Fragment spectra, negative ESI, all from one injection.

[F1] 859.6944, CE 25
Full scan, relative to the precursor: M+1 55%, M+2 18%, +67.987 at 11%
101.9115:15 117.0379:18 162.8280:14 168.0430:28[C4H11NO4P-] 301.9505:24 346.4058:14 449.4797:20 680.3018:16 799.6762:100
-> Fragments are those of a sphingomyelin. Mass fits SM 42:1;O2, C47H95N2O6P, as [M+HCOO]-. Sum composition; the individual chains are not resolved. Observed at 18.5 min.

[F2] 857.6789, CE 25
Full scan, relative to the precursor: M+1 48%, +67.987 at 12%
78.9582:6 168.0430:20[C4H11NO4P-] 797.6574:100[C46H90N2O6P-]
-> Lipid: SM 42:2;O2 (C47H93N2O6P, [M+HCOO]-). Sum composition; the individual chains are not resolved. Observed at 13.7 min.

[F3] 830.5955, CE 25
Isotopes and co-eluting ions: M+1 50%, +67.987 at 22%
213.9617:12 213.9834:12 224.9653:6 241.0178:6 255.2350:12 281.2493:100[C18H33O2-] 301.9026:7 405.0732:6 655.2657:6 770.5767:23
-> Level 3: PC 18:1_18:1 | C44H84NO8P | [M+HCOO]-. Chain lengths come from the fragments; sn-positions and double-bond positions are open. Observed at 15.8 min.

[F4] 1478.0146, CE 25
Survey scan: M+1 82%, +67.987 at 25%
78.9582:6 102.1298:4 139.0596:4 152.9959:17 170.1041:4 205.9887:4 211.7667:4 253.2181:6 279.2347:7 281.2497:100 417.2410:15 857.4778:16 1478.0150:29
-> Unassigned. Observed at 17.2 min.

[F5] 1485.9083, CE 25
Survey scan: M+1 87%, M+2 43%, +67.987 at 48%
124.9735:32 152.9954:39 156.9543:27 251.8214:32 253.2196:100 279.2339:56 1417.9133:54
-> Unassigned. Observed at 15.7 min.

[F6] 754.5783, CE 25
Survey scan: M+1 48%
279.2345:3 307.2651:16[C20H35O2-] 309.2815:4[C20H37O2-] 335.2970:100[C22H39O2-] 418.2744:3 436.2849:9[C21H43NO6P-] 754.5788:20[C43H81NO7P- (precursor)]
-> The ion is C43H81NO7P-. Likely class: Glycerophospholipids. (p = 0.98). Observed at 12.8 min.

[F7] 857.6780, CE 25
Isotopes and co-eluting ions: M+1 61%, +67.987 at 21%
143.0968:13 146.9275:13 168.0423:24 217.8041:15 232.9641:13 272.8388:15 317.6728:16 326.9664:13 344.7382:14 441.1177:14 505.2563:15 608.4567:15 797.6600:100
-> Fragments are those of a sphingomyelin. Mass fits SM 42:2;O2, C47H93N2O6P, as [M+HCOO]-. Only the total of carbons and double bonds is known. Observed at 16.3 min.

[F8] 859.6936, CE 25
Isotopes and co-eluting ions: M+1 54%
168.0434:28[C4H11NO4P-] 216.1209:11 216.1412:12 261.0996:11 403.8528:11 468.8653:12 520.3129:11 589.4935:14 603.1921:10 627.0115:10 799.6733:100[C46H92N2O6P-]
-> Lipid: SM 42:1;O2 (C47H95N2O6P, [M+HCOO]-). Observed at 17.5 min.

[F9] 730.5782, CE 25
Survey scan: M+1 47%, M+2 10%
281.2495:100[C18H33O2-] 282.2530:4 309.2813:6[C20H37O2-] 466.3320:8[C23H49NO6P-] 730.5783:23[C41H81NO7P- (precursor)]
-> The ion is C41H81NO7P-. Likely class: Glycerophospholipids. (p = 1.00). Observed at 12.8 min.

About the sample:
Organism: Homo sapiens
Instrument: ABI Sciex 6600 TripleTOF
Preparation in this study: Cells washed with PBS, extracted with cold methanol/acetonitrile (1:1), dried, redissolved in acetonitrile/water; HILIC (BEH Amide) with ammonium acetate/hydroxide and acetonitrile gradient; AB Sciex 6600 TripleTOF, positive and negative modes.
Genotype: circLARP2 knockout
Strain: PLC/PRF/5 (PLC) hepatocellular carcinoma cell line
Material: Cultured cells
Run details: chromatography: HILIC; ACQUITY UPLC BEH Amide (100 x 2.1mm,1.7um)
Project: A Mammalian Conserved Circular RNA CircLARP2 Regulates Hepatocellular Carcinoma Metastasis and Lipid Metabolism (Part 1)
